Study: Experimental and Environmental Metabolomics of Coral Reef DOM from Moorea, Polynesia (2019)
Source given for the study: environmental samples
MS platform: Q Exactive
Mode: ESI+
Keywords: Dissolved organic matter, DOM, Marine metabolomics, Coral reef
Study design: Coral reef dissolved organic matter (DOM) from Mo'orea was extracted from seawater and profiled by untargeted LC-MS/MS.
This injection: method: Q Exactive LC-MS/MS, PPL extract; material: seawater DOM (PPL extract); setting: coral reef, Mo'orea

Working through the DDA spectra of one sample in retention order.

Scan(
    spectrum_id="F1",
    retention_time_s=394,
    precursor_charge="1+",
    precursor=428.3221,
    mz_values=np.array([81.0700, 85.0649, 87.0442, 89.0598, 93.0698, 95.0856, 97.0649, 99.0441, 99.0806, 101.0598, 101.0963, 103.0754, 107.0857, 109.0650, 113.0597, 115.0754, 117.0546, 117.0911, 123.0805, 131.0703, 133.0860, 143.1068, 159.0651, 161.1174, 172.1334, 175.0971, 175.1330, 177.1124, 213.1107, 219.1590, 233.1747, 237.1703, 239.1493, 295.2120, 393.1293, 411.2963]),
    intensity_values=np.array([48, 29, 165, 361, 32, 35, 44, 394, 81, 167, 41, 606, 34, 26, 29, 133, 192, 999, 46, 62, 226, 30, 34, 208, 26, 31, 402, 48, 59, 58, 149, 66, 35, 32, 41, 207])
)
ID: Ion C20H46NO8+, likely [M+NH4]+ of C20H42O8; structure open. (p = 0.97).
Fragment ions: m/z 81.0700 C6H9+ | m/z 87.0442 C4H7O2+ | m/z 89.0598 C4H9O2+ | m/z 97.0649 C6H9O+ | m/z 99.0441 C5H7O2+ | m/z 99.0806 C6H11O+ | m/z 101.0598 C5H9O2+ | m/z 101.0963 C6H13O+ | m/z 103.0754 C5H11O2+ | m/z 115.0754 C6H11O2+ | m/z 117.0546 C5H9O3+ | m/z 117.0911 C6H13O2+ | m/z 123.0805 C8H11O+ | m/z 131.0703 C6H11O3+ | m/z 133.0860 C6H13O3+ | m/z 161.1174 C8H17O3+ | m/z 175.1330 C9H19O3+ | m/z 177.1124 C8H17O4+ | m/z 219.1590 C11H23O4+ | m/z 233.1747 C12H25O4+ | m/z 237.1703 C11H25O5+ | m/z 411.2963 C20H43O8+

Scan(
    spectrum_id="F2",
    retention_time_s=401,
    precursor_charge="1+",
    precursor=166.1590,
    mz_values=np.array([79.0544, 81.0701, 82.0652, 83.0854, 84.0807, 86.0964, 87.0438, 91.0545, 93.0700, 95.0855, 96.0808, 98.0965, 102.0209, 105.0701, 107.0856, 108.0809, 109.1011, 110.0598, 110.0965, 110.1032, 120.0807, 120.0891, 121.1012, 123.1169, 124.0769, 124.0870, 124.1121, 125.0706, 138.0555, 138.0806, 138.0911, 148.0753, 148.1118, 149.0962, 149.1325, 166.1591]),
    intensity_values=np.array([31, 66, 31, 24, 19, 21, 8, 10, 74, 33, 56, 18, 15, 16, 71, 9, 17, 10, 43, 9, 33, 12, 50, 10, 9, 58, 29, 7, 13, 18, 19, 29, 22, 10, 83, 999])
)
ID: Composition C11H20N+; not identified further. Possibly formed in the source. (p = 0.99).
Fragment ions: m/z 79.0544 C6H7+ | m/z 81.0701 C6H9+ | m/z 82.0652 C5H8N+ | m/z 83.0854 C6H11+ | m/z 84.0807 C5H10N+ | m/z 86.0964 C5H12N+ | m/z 91.0545 C7H7+ | m/z 93.0700 C7H9+ | m/z 95.0855 C7H11+ | m/z 96.0808 C6H10N+ | m/z 98.0965 C6H12N+ | m/z 107.0856 C8H11+ | m/z 108.0809 C7H10N+ | m/z 109.1011 C8H13+ | m/z 110.0965 C7H12N+ | m/z 121.1012 C9H13+ | m/z 123.1169 C9H15+ | m/z 124.1121 C8H14N+ | m/z 149.1325 C11H17+ | m/z 166.1591 precursor

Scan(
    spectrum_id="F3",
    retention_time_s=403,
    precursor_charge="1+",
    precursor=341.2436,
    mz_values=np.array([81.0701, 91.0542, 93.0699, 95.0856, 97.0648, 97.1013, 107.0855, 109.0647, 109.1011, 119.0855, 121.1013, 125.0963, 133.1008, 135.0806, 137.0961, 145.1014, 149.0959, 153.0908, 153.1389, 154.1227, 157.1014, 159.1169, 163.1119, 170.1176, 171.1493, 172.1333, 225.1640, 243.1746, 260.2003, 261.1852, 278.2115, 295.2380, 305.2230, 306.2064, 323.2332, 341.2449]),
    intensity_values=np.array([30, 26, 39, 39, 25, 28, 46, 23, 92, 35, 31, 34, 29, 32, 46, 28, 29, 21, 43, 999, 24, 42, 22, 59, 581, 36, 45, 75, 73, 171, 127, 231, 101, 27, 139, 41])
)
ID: Composition C18H33N2O4+; not identified further. (p = 0.99).
Fragment ions: m/z 107.0855 C8H11+ | m/z 109.1011 C8H13+ | m/z 137.0961 C9H13O+ | m/z 153.1389 C9H17N2+ | m/z 154.1227 C9H16NO+ | m/z 159.1169 C12H15+ | m/z 170.1176 C9H16NO2+ | m/z 171.1493 C9H19N2O+ | m/z 225.1640 C17H21+ | m/z 243.1746 C17H23O+ | m/z 260.2003 C17H26NO+ | m/z 261.1852 C17H25O2+ | m/z 278.2115 C17H28NO2+ | m/z 295.2380 C17H31N2O2+ | m/z 305.2230 C18H29N2O2+ | m/z 323.2332 C18H31N2O3+ | m/z 341.2449 precursor

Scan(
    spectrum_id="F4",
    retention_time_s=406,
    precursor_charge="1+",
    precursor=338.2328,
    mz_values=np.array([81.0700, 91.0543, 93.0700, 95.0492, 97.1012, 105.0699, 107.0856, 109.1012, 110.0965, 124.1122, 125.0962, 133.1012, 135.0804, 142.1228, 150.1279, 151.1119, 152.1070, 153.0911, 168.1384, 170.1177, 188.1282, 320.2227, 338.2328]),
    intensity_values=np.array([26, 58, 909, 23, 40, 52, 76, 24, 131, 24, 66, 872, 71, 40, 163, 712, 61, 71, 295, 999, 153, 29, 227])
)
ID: Composition C19H32NO4+; not identified further. (p = 0.99).
Fragment ions: m/z 91.0543 C7H7+ | m/z 93.0700 C7H9+ | m/z 105.0699 C8H9+ | m/z 107.0856 C8H11+ | m/z 110.0965 C7H12N+ | m/z 125.0962 C8H13O+ | m/z 133.1012 C10H13+ | m/z 135.0804 C9H11O+ | m/z 150.1279 C10H16N+ | m/z 151.1119 C10H15O+ | m/z 152.1070 C9H14NO+ | m/z 153.0911 C9H13O2+ | m/z 168.1384 C10H18NO+ | m/z 170.1177 C9H16NO2+ | m/z 188.1282 C9H18NO3+ | m/z 338.2328 precursor

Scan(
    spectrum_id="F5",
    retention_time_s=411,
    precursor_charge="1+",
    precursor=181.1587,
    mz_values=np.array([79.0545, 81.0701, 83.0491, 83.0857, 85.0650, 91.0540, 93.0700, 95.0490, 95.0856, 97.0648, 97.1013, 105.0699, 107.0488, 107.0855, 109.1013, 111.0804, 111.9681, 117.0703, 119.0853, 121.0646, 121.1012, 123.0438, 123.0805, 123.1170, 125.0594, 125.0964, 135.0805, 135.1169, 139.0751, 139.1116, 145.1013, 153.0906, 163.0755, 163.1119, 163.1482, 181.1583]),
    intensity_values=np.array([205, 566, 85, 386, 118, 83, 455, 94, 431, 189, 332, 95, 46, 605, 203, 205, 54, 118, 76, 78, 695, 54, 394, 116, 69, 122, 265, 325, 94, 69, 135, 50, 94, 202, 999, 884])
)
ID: Composition C12H21O+; not identified further. (p = 1.00).
Fragment ions: m/z 79.0545 C6H7+ | m/z 81.0701 C6H9+ | m/z 83.0491 C5H7O+ | m/z 83.0857 C6H11+ | m/z 85.0650 C5H9O+ | m/z 91.0540 C7H7+ | m/z 93.0700 C7H9+ | m/z 95.0490 C6H7O+ | m/z 95.0856 C7H11+ | m/z 97.0648 C6H9O+ | m/z 97.1013 C7H13+ | m/z 107.0855 C8H11+ | m/z 109.1013 C8H13+ | m/z 111.0804 C7H11O+ | m/z 119.0853 C9H11+ | m/z 121.1012 C9H13+ | m/z 123.0805 C8H11O+ | m/z 123.1170 C9H15+ | m/z 125.0964 C8H13O+ | m/z 135.1169 C10H15+ | m/z 139.1116 C9H15O+ | m/z 163.1482 C12H19+ | m/z 181.1583 precursor

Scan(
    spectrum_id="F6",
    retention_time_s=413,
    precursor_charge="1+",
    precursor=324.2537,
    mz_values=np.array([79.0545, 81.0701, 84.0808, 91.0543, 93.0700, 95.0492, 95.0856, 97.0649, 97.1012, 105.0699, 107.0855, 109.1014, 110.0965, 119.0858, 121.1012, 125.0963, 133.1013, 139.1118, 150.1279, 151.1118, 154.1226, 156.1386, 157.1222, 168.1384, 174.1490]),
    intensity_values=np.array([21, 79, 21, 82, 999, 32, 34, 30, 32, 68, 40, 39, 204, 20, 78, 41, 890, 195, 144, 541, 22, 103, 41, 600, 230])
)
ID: Composition C19H34NO3+; not identified further. (p = 1.00).
Fragment ions: m/z 81.0701 C6H9+ | m/z 91.0543 C7H7+ | m/z 93.0700 C7H9+ | m/z 105.0699 C8H9+ | m/z 110.0965 C7H12N+ | m/z 121.1012 C9H13+ | m/z 125.0963 C8H13O+ | m/z 133.1013 C10H13+ | m/z 139.1118 C9H15O+ | m/z 150.1279 C10H16N+ | m/z 151.1118 C10H15O+ | m/z 156.1386 C9H18NO+ | m/z 157.1222 C9H17O2+ | m/z 168.1384 C10H18NO+ | m/z 174.1490 C9H20NO2+

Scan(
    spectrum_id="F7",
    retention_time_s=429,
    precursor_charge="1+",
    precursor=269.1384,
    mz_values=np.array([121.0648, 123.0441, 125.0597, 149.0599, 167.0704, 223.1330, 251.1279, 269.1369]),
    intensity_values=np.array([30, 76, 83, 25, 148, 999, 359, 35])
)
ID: Level 3: related to the [M+H]+ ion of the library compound, CC(C(=O)O)=C1CCC2(C)CCC(O)C(C)C2C1=O, with +O -CH2 (+1.9793 Da). That gives C14H20O5 ([M+H]+). The formula is firmer than the structure.
Fragment ions: m/z 121.0648 C8H9O+ | m/z 123.0441 C7H7O2+ | m/z 125.0597 C7H9O2+ | m/z 149.0599 C9H9O2+ | m/z 223.1330 C13H19O3+ | m/z 251.1279 C14H19O4+ | m/z 269.1369 precursor

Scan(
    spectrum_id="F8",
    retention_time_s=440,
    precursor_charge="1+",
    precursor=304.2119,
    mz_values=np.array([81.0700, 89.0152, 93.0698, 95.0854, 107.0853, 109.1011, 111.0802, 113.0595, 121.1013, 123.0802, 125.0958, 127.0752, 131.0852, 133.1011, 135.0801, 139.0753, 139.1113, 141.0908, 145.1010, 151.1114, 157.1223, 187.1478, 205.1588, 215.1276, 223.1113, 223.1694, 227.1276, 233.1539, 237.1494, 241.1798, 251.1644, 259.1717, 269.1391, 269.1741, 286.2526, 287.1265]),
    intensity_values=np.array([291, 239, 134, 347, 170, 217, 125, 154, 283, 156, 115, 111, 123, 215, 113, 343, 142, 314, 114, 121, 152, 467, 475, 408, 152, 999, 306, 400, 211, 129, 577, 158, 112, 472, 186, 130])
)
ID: Composition C15H30NO5+; not identified further. (p = 1.00).
Fragment ions: m/z 81.0700 C6H9+ | m/z 93.0698 C7H9+ | m/z 95.0854 C7H11+ | m/z 107.0853 C8H11+ | m/z 109.1011 C8H13+ | m/z 111.0802 C7H11O+ | m/z 113.0595 C6H9O2+ | m/z 121.1013 C9H13+ | m/z 123.0802 C8H11O+ | m/z 125.0958 C8H13O+ | m/z 127.0752 C7H11O2+ | m/z 131.0852 C10H11+ | m/z 133.1011 C10H13+ | m/z 135.0801 C9H11O+ | m/z 139.0753 C8H11O2+ | m/z 139.1113 C9H15O+ | m/z 141.0908 C8H13O2+ | m/z 145.1010 C11H13+ | m/z 151.1114 C10H15O+ | m/z 157.1223 C9H17O2+ | m/z 187.1478 C14H19+ | m/z 205.1588 C14H21O+ | m/z 215.1276 C11H19O4+ | m/z 223.1694 C14H23O2+ | m/z 227.1276 C12H19O4+ | m/z 233.1539 C15H21O2+ | m/z 237.1494 C14H21O3+ | m/z 241.1798 C14H25O3+ | m/z 251.1644 C15H23O3+ | m/z 269.1741 C15H25O4+

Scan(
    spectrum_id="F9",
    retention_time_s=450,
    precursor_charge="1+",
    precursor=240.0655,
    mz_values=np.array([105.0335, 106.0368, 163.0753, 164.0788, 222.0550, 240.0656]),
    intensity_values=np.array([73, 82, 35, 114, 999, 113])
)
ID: Ion C14H10NO3+, likely [M+H]+ of C14H9NO3; structure open. (p = 0.92).
Ranked candidates for C14H9NO3 [M+H]+: 5-phenyl-1H-3,1-benzoxazine-2,4-dione, O=c1[nH]c2cccc(-c3ccccc3)c2c(=O)o1 8% | 4-Carboxy-9-acridanone, O=C(O)c1cccc2c(=O)c3ccccc3[nH]c12 3% | not listed 89%
Fragment ions: m/z 105.0335 C7H5O+ | m/z 222.0550 C14H8NO2+ | m/z 240.0656 precursor

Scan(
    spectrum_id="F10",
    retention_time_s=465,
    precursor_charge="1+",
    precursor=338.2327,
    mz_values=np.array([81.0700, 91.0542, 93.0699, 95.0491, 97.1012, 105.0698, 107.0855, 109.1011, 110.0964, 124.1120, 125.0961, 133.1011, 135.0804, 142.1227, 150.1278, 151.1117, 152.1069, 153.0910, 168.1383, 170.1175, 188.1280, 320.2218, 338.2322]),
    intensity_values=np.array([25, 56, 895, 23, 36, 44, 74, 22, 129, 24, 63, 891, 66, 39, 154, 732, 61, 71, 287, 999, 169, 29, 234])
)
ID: Composition C19H32NO4+; not identified further. (p = 0.99).
Fragment ions: m/z 91.0542 C7H7+ | m/z 93.0699 C7H9+ | m/z 105.0698 C8H9+ | m/z 107.0855 C8H11+ | m/z 110.0964 C7H12N+ | m/z 125.0961 C8H13O+ | m/z 133.1011 C10H13+ | m/z 135.0804 C9H11O+ | m/z 150.1278 C10H16N+ | m/z 151.1117 C10H15O+ | m/z 152.1069 C9H14NO+ | m/z 153.0910 C9H13O2+ | m/z 168.1383 C10H18NO+ | m/z 170.1175 C9H16NO2+ | m/z 188.1280 C9H18NO3+ | m/z 338.2322 precursor

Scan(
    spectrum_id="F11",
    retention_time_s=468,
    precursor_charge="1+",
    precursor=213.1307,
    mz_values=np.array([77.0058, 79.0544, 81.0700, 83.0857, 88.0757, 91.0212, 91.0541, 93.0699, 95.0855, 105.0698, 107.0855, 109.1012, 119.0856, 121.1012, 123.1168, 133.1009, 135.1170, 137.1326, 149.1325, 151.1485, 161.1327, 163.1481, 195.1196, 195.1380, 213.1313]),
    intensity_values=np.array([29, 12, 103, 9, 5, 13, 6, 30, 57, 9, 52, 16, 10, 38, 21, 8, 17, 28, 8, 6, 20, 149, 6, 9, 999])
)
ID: Composition C12H21OS+; not identified further. (p = 0.99).
Fragment ions: m/z 77.0058 C2H5OS+ | m/z 79.0544 C6H7+ | m/z 81.0700 C6H9+ | m/z 83.0857 C6H11+ | m/z 91.0212 C3H7OS+ | m/z 91.0541 C7H7+ | m/z 93.0699 C7H9+ | m/z 95.0855 C7H11+ | m/z 105.0698 C8H9+ | m/z 107.0855 C8H11+ | m/z 109.1012 C8H13+ | m/z 119.0856 C9H11+ | m/z 121.1012 C9H13+ | m/z 123.1168 C9H15+ | m/z 133.1009 C10H13+ | m/z 135.1170 C10H15+ | m/z 137.1326 C10H17+ | m/z 149.1325 C11H17+ | m/z 161.1327 C12H17+ | m/z 163.1481 C12H19+ | m/z 213.1313 precursor

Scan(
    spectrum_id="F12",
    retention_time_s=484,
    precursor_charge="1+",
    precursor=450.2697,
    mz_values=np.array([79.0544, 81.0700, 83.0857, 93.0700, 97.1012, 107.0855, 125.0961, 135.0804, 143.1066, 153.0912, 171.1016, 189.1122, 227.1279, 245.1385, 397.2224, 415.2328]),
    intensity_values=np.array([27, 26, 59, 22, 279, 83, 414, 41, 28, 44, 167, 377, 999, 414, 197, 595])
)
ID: Ion formula probably C21H40NO9+.
Fragment ions: m/z 83.0857 C6H11+ | m/z 97.1012 C7H13+ | m/z 107.0855 C8H11+ | m/z 125.0961 C8H13O+ | m/z 135.0804 C9H11O+ | m/z 153.0912 C9H13O2+ | m/z 171.1016 C9H15O3+ | m/z 189.1122 C9H17O4+ | m/z 227.1279 C12H19O4+ | m/z 245.1385 C12H21O5+ | m/z 397.2224 C21H33O7+ | m/z 415.2328 C21H35O8+

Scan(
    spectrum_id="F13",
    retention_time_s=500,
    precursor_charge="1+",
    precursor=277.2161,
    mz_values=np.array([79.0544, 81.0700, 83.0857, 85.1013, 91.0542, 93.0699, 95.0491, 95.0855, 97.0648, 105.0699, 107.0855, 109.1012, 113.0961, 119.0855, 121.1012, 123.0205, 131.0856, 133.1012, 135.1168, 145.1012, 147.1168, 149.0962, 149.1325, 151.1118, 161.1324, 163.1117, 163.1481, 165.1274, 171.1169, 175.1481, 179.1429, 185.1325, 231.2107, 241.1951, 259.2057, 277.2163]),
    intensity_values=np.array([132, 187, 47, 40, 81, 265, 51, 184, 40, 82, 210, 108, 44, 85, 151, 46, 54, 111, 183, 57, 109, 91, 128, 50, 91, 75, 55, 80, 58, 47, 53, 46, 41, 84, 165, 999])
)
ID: Composition C18H29O2+; not identified further. (p = 1.00).
Fragment ions: m/z 79.0544 C6H7+ | m/z 81.0700 C6H9+ | m/z 83.0857 C6H11+ | m/z 85.1013 C6H13+ | m/z 91.0542 C7H7+ | m/z 93.0699 C7H9+ | m/z 95.0491 C6H7O+ | m/z 95.0855 C7H11+ | m/z 97.0648 C6H9O+ | m/z 105.0699 C8H9+ | m/z 107.0855 C8H11+ | m/z 109.1012 C8H13+ | m/z 113.0961 C7H13O+ | m/z 119.0855 C9H11+ | m/z 121.1012 C9H13+ | m/z 131.0856 C10H11+ | m/z 133.1012 C10H13+ | m/z 135.1168 C10H15+ | m/z 145.1012 C11H13+ | m/z 147.1168 C11H15+ | m/z 149.0962 C10H13O+ | m/z 149.1325 C11H17+ | m/z 151.1118 C10H15O+ | m/z 161.1324 C12H17+ | m/z 163.1117 C11H15O+ | m/z 163.1481 C12H19+ | m/z 165.1274 C11H17O+ | m/z 175.1481 C13H19+ | m/z 179.1429 C12H19O+ | m/z 231.2107 C17H27+ | m/z 241.1951 C18H25+ | m/z 259.2057 C18H27O+ | m/z 277.2163 precursor

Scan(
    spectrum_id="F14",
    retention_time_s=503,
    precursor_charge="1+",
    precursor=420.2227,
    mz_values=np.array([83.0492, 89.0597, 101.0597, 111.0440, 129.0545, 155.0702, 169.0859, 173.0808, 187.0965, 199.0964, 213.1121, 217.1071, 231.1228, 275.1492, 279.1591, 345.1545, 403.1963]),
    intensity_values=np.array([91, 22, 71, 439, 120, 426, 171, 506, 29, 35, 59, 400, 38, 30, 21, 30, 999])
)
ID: Ion C19H34NO9+, likely [M+NH4]+ of C19H30O9; structure open. (p = 0.96).
Fragment ions: m/z 83.0492 C5H7O+ | m/z 101.0597 C5H9O2+ | m/z 111.0440 C6H7O2+ | m/z 129.0545 C6H9O3+ | m/z 155.0702 C8H11O3+ | m/z 169.0859 C9H13O3+ | m/z 173.0808 C8H13O4+ | m/z 213.1121 C11H17O4+ | m/z 217.1071 C10H17O5+ | m/z 403.1963 C19H31O9+

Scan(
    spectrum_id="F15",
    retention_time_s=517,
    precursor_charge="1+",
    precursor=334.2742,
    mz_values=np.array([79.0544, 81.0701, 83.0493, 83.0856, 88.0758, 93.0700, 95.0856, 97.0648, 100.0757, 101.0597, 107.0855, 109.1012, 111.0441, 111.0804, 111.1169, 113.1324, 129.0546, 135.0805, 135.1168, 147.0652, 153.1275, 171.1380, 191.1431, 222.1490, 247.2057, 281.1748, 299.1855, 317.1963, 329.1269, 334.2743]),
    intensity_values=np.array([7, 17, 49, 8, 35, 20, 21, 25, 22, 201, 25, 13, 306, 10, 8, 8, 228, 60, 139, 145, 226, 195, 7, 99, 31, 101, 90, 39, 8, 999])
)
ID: Ion C21H36NO2+, likely [M+H]+ of C21H35NO2; structure open. Class: Benzene and substituted derivatives. (p = 0.90).
Fragment ions: m/z 81.0701 C6H9+ | m/z 83.0493 C5H7O+ | m/z 88.0758 C4H10NO+ | m/z 93.0700 C7H9+ | m/z 95.0856 C7H11+ | m/z 97.0648 C6H9O+ | m/z 100.0757 C5H10NO+ | m/z 101.0597 C5H9O2+ | m/z 107.0855 C8H11+ | m/z 109.1012 C8H13+ | m/z 111.0441 C6H7O2+ | m/z 135.0805 C9H11O+ | m/z 135.1168 C10H15+ | m/z 153.1275 C10H17O+ | m/z 171.1380 C10H19O2+ | m/z 222.1490 C13H20NO2+ | m/z 247.2057 C17H27O+ | m/z 334.2743 precursor

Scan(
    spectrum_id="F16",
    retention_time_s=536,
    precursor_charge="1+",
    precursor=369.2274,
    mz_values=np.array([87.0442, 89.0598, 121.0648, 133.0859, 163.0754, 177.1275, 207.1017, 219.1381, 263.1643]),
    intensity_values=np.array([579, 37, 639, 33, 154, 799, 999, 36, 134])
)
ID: Composition C20H33O6+; not identified further. Class: Benzene and substituted derivatives. (p = 1.00).
Fragment ions: m/z 87.0442 C4H7O2+ | m/z 121.0648 C8H9O+ | m/z 163.0754 C10H11O2+ | m/z 177.1275 C12H17O+ | m/z 207.1017 C12H15O3+ | m/z 263.1643 C16H23O3+

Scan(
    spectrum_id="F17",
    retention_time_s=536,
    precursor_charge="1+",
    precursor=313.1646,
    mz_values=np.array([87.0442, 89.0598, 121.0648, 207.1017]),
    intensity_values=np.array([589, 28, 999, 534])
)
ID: Ion formula probably C16H25O6+. (p = 0.85).
Fragment ions: m/z 87.0442 C4H7O2+ | m/z 121.0648 C8H9O+ | m/z 207.1017 C12H15O3+

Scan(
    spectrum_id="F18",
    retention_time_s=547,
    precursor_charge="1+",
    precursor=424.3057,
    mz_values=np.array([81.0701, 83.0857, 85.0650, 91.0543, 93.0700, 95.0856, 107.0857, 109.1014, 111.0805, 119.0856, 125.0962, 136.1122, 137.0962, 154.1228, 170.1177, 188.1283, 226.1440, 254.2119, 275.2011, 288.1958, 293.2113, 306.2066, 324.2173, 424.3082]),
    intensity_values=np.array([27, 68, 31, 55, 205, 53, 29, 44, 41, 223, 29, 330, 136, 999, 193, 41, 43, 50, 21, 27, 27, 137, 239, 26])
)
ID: Ion formula probably C24H42NO5+. (p = 0.87).
Fragment ions: m/z 83.0857 C6H11+ | m/z 91.0543 C7H7+ | m/z 93.0700 C7H9+ | m/z 95.0856 C7H11+ | m/z 109.1014 C8H13+ | m/z 111.0805 C7H11O+ | m/z 119.0856 C9H11+ | m/z 136.1122 C9H14N+ | m/z 137.0962 C9H13O+ | m/z 154.1228 C9H16NO+ | m/z 170.1177 C9H16NO2+ | m/z 188.1283 C9H18NO3+ | m/z 226.1440 C12H20NO3+ | m/z 254.2119 C15H28NO2+ | m/z 306.2066 C18H28NO3+ | m/z 324.2173 C18H30NO4+ | m/z 424.3082 precursor
